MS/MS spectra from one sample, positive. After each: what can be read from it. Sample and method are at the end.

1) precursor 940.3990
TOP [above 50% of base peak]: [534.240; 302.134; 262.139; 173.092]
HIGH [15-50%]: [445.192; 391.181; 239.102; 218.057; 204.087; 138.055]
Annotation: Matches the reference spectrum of (NAG)(NAM)-AemA. Formula C37H61N7O21, ion [M+H]+, structure CC(=O)NC1C(OC2C(CO)OC(O)C(NC(C)=O)C2OC(C)C(=O)NC(C)C(=O)NC(CCC(=O)NC(CCCC(N)C(=O)O)C(=O)NC(C)C(=O)O)C(=O)O)OC(CO)C(O)C1O. Regioisomers cannot be ruled out by MS2. Observed at 179 s.
Annotated peaks: 138.055 C7H8NO2+; 173.092 C7H13N2O3+; 204.087 C8H14NO5+ HexNAc oxonium; 239.102 C11H15N2O4+

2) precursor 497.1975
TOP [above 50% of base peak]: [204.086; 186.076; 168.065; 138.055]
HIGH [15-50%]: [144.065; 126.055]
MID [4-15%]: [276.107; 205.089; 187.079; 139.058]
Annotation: [M+H]+, C19H32N2O13, CC(=O)NC1C(OC2C(CO)OC(O)C(NC(C)=O)C2OC(C)C(=O)O)OC(CO)C(O)C1O, (NAG)(NAM)-None [level 2]. Observed at 281 s.
Annotated peaks: 126.055 C6H8NO2+; 138.055 C7H8NO2+; 144.065 C6H10NO3+; 168.065 C8H10NO3+; 186.076 C8H12NO4+; 204.086 C8H14NO5+ HexNAc oxonium

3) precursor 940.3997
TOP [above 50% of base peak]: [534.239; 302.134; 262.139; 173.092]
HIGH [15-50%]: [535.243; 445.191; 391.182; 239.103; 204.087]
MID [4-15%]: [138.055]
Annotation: Formula C37H61N7O21, ion [M+H]+. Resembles (NAG)(NAM)-AemA (C(CC(=O)NC(CCCC(N)C(=O)O)C(=O)NC(C)C(=O)O)C(NC(=O)C(C)NC(=O)C(C)OC1C(NC(C)=O)C(O)OC(CO)C1OC1OC(CO)C(O)C(O)C1NC(C)=O)C(=O)O) but not peak for peak; possibly an isomer. Observed at 337 s.
Annotated peaks: 138.055 C7H8NO2+; 173.092 C7H13N2O3+; 204.087 C8H14NO5+; 239.103 C11H15N2O4+

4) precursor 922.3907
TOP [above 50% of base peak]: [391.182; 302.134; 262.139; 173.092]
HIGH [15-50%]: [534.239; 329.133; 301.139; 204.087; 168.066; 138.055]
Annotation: C37H59N7O20, [M+H]+: (NAG)(anNAM)-AemA or an isomer (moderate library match). CC(=O)NC1C(OC2C3COC(O3)C(NC(C)=O)C2OC(C)C(=O)NC(C)C(=O)NC(CCC(=O)NC(CCCC(N)C(=O)O)C(=O)NC(C)C(=O)O)C(=O)O)OC(CO)C(O)C1O. Observed at 359 s.
Annotated peaks: 138.055 C7H8NO2+; 168.066 C8H10NO3+; 173.092 C7H13N2O3+; 204.087 C8H14NO5+

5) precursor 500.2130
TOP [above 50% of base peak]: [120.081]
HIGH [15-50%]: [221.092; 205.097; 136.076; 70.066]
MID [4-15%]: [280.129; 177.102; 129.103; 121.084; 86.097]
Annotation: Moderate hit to Historphin, NC(Cc1ccc(O)cc1)C(=O)NCC(=O)NC(Cc1ccccc1)C(=O)NCC(=O)NCC(=O)O; C24H29N5O7 as [M+H]+. The formula is firmer than the structure. Observed at 423 s.
Annotated peaks: 120.081 C8H10N+; 136.076 C8H10NO+; 177.102 C10H13N2O+; 205.097 C11H13N2O2+; 221.092 C11H13N2O3+

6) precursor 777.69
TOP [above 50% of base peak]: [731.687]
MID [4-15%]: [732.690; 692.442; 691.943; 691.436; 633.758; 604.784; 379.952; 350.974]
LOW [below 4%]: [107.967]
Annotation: C15H11I4NO4, [M+H]+: Thyroxine or an isomer (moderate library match). NC(Cc1cc(I)c(Oc2cc(I)c(O)c(I)c2)c(I)c1)C(=O)O. Observed at 628 s.

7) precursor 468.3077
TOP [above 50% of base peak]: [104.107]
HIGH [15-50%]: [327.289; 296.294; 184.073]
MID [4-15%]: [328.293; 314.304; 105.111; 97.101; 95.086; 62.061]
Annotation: Precursor ion composition C22H47NO7P+; no structure assigned. Observed at 740 s.
Annotated peaks: 62.061 C2H8NO+; 95.086 C7H11+; 97.101 C7H13+; 104.107 C5H14NO+; 184.073 C5H15NO4P+

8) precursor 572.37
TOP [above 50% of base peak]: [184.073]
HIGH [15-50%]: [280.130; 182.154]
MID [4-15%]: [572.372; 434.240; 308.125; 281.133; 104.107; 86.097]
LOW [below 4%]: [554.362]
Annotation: lysophosphatidylcholine; LPC 22:4; C30H54NO7P; [M+H]+. Observed at 775 s.
Annotated peaks: 86.097 C5H12N+; 104.107 C5H14NO+; 182.154 C11H20NO+; 184.073 C5H15NO4P+; 572.372 C30H55NO7P+ (precursor)

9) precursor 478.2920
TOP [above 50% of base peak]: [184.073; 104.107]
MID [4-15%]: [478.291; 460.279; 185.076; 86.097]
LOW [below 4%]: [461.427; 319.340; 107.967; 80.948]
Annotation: Fragments are those of a lysophosphatidylcholine. Mass fits LPC 15:2, C23H44NO7P, as [M+H]+. Double-bond position and branching are not determined. Observed at 777 s.
Annotated peaks: 86.097 C5H12N+; 104.107 C5H14NO+; 184.073 C5H15NO4P+; 478.291 C23H45NO7P+ (precursor)

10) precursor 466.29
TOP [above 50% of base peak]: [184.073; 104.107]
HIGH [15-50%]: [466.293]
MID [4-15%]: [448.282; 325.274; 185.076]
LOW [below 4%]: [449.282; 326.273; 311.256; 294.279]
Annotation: [M+H]+ of LPC 14:1, C22H44NO7P (rule-based lipid annotation). Observed at 785 s.
Annotated peaks: 104.107 C5H14NO+; 184.073 C5H15NO4P+; 325.274 C20H37O3+; 448.282 C22H43NO6P+; 466.293 C22H45NO7P+ (precursor)

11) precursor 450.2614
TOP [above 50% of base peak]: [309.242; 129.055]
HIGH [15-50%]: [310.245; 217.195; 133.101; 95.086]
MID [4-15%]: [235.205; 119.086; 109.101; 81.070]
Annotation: Fragments are those of a lysophosphatidylethanolamine. Mass fits LPE 16:2, C21H40NO7P, as [M+H]+. Observed at 793 s.
Annotated peaks: 81.070 C6H9+; 95.086 C7H11+; 109.101 C8H13+; 119.086 C9H11+; 129.055 C6H9O3+; 133.101 C10H13+

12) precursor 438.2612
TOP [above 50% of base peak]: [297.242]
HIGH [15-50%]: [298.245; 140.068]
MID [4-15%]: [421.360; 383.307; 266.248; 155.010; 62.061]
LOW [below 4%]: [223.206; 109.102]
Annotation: lysophosphatidylethanolamine; LPE 15:1; C20H40NO7P; [M+H]+. Observed at 803 s.
Annotated peaks: 62.061 C2H8NO+; 155.010 C3H8O5P+; 266.248 C17H32NO+; 297.242 C18H33O3+

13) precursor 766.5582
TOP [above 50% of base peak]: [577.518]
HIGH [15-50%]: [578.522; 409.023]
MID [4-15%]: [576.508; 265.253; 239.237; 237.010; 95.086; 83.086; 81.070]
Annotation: The ion is best explained as C40H81NO10P+. Observed at 811 s.
Annotated peaks: 81.070 C6H9+; 83.086 C6H11+; 95.086 C7H11+; 265.253 C18H33O+; 577.518 C37H69O4+

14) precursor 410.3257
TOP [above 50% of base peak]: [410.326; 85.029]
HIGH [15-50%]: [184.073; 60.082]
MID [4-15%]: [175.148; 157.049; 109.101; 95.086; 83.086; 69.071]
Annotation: Level 3: CAR 17:2 | C24H43NO4 | [M+H]+. Observed at 816 s.
Annotated peaks: 60.082 C3H10N+; 69.071 C5H9+; 83.086 C6H11+; 85.029 C4H5O2+; 95.086 C7H11+; 109.101 C8H13+; 157.049 C7H9O4+; 175.148 C13H19+; 184.073 C9H12O4+•; 410.326 C24H44NO4+ (precursor)

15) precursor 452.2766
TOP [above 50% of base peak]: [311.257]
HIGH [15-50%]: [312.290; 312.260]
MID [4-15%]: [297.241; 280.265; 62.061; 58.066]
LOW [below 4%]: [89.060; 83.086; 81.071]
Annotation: Level 3: LPE 16:1 | C21H42NO7P | [M+H]+. Observed at 833 s.
Annotated peaks: 58.066 C3H8N+; 62.061 C2H8NO+; 280.265 C18H34NO+; 312.290 C19H38NO2+

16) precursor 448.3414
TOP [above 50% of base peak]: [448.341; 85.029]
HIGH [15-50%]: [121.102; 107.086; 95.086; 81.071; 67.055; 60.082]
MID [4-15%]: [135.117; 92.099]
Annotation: Level 3: C27H45NO4 | [M+H]+ | CAR 20:4 or isomer. Observed at 834 s.
Annotated peaks: 60.082 C3H10N+; 67.055 C5H7+; 81.071 C6H9+; 85.029 C4H5O2+; 95.086 C7H11+; 107.086 C8H11+; 135.117 C10H15+; 448.341 C27H46NO4+ (precursor)

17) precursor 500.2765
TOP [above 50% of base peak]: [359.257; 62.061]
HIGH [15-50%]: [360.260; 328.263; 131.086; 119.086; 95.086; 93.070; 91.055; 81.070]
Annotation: Level 3: LPE 20:5 | C25H42NO7P | [M+H]+. Observed at 837 s.
Annotated peaks: 62.061 C2H8NO+; 81.070 C6H9+; 91.055 C7H7+; 93.070 C7H9+; 95.086 C7H11+; 119.086 C9H11+; 131.086 C10H11+

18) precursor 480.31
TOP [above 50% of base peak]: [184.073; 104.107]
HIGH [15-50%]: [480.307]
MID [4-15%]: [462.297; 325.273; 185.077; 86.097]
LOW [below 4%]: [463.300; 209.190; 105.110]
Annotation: Lipid: LPC 15:1 (C23H46NO7P, [M+H]+). Double-bond position and branching are not determined. Observed at 839 s.
Annotated peaks: 86.097 C5H12N+; 104.107 C5H14NO+; 184.073 C5H15NO4P+; 480.307 C23H47NO7P+ (precursor)

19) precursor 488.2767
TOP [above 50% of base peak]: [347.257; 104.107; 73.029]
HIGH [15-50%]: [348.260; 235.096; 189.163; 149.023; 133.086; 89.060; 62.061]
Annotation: LPE 19:4, C24H42NO7P, [M+H]+; lysophosphatidylethanolamine by its class-specific fragments. The chain is known only by its carbons and double bonds. Observed at 848 s.
Annotated peaks: 62.061 C2H8NO+; 73.029 C3H5O2+; 149.023 C8H5O3+

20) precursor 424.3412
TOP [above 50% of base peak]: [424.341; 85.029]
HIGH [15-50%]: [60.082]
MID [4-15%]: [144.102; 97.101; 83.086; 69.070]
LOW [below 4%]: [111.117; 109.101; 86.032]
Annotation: [M+H]+ of CAR 18:2, C25H45NO4; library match, given at the level the spectrum supports. Observed at 850 s.
Annotated peaks: 60.082 C3H10N+; 69.070 C5H9+; 83.086 C6H11+; 85.029 C4H5O2+; 97.101 C7H13+; 109.101 C8H13+; 111.117 C8H15+; 144.102 C7H14NO2+; 424.341 C25H46NO4+ (precursor)

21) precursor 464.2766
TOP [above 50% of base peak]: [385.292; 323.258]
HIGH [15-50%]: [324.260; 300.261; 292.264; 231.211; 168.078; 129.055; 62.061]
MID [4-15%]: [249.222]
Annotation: Fragments are those of a lysophosphatidylethanolamine. Mass fits LPE 17:2, C22H42NO7P, as [M+H]+. Observed at 854 s.
Annotated peaks: 62.061 C2H8NO+; 129.055 C6H9O3+; 168.078 C5H15NO3P+; 231.211 C17H27+; 249.222 C17H29O+; 292.264 C19H34NO+; 323.258 C20H35O3+

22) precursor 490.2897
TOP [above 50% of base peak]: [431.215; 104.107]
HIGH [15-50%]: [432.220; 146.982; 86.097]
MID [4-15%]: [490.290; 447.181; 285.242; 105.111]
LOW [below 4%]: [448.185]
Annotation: [M+Na]+ of LPC 14:0, C22H46NO7P; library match, given at the level the spectrum supports. Branching and the place of the chain on the backbone are not determined. Observed at 859 s.
Annotated peaks: 86.097 C5H12N+; 104.107 C5H14NO+; 146.982 C2H5NaO4P+; 490.290 C22H46NNaO7P+ (precursor)

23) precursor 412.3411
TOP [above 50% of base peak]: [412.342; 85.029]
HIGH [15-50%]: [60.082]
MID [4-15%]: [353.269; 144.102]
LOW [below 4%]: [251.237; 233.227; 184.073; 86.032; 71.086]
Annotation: acylcarnitine; CAR 17:1; C24H45NO4; [M+H]+. The chain is known only by its carbons and double bonds. Observed at 868 s.
Annotated peaks: 60.082 C3H10N+; 85.029 C4H5O2+; 144.102 C7H14NO2+; 353.269 C21H37O4+; 412.342 C24H46NO4+ (precursor)

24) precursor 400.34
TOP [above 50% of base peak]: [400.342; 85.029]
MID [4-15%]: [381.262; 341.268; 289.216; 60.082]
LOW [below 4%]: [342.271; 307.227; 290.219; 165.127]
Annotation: acylcarnitine; CAR 16:0; C23H45NO4; [M+H]+. The spectrum gives chain length, not branching or attachment site. Observed at 873 s.
Annotated peaks: 60.082 C3H10N+; 85.029 C4H5O2+; 400.342 C23H46NO4+ (precursor)

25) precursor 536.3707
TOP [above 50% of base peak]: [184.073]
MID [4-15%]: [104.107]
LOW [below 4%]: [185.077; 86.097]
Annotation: [M+H]+ of LPC 19:1, C27H54NO7P (rule-based lipid annotation). The chain is known only by its carbons and double bonds. Observed at 874 s.
Annotated peaks: 104.107 C5H14NO+; 184.073 C5H15NO4P+

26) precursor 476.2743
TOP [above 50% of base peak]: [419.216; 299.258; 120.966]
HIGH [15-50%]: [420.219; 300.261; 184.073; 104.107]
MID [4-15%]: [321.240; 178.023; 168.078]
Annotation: lysophosphatidylcholine; LPC 15:3; C23H42NO7P; [M+H]+. Observed at 875 s.
Annotated peaks: 104.107 C5H14NO+; 168.078 C5H15NO3P+; 184.073 C5H15NO4P+

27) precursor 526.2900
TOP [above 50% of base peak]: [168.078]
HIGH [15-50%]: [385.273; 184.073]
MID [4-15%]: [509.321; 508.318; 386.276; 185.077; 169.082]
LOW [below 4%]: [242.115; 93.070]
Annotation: The ion is best explained as C27H45NO7P+. Observed at 881 s.
Annotated peaks: 168.078 C5H15NO3P+; 184.073 C5H15NO4P+

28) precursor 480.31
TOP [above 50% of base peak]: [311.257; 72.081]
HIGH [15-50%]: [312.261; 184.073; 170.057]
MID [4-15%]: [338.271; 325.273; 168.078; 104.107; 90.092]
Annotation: Lipid: LPC 15:1 (C23H46NO7P, [M+H]+). Observed at 903 s.
Annotated peaks: 72.081 C4H10N+; 90.092 C4H12NO+; 104.107 C5H14NO+; 168.078 C5H15NO3P+; 170.057 C4H13NO4P+; 184.073 C5H15NO4P+; 338.271 C20H36NO3+

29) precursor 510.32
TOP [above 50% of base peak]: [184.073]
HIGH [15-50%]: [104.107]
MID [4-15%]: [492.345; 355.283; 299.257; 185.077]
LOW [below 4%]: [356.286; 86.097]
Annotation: Tentative: PC 16:0 (C24H48NO8P, [M+H]+). Only the total of carbons and double bonds is known. Observed at 904 s.
Annotated peaks: 86.097 C5H12N+; 104.107 C5H14NO+; 184.073 C5H15NO4P+

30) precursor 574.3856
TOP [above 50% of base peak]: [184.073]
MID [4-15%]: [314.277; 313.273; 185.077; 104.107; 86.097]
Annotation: Level 3: LPC 22:3 | C30H56NO7P | [M+H]+. Observed at 911 s.
Annotated peaks: 86.097 C5H12N+; 104.107 C5H14NO+; 184.073 C5H15NO4P+

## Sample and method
Species: Theonella swinhoei
Instrument: Q Exactive
Preparation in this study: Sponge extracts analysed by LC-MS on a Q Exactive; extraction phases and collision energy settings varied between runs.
Run details: material: sponge tissue
Project: Theonella swinhoei (white chemotype)
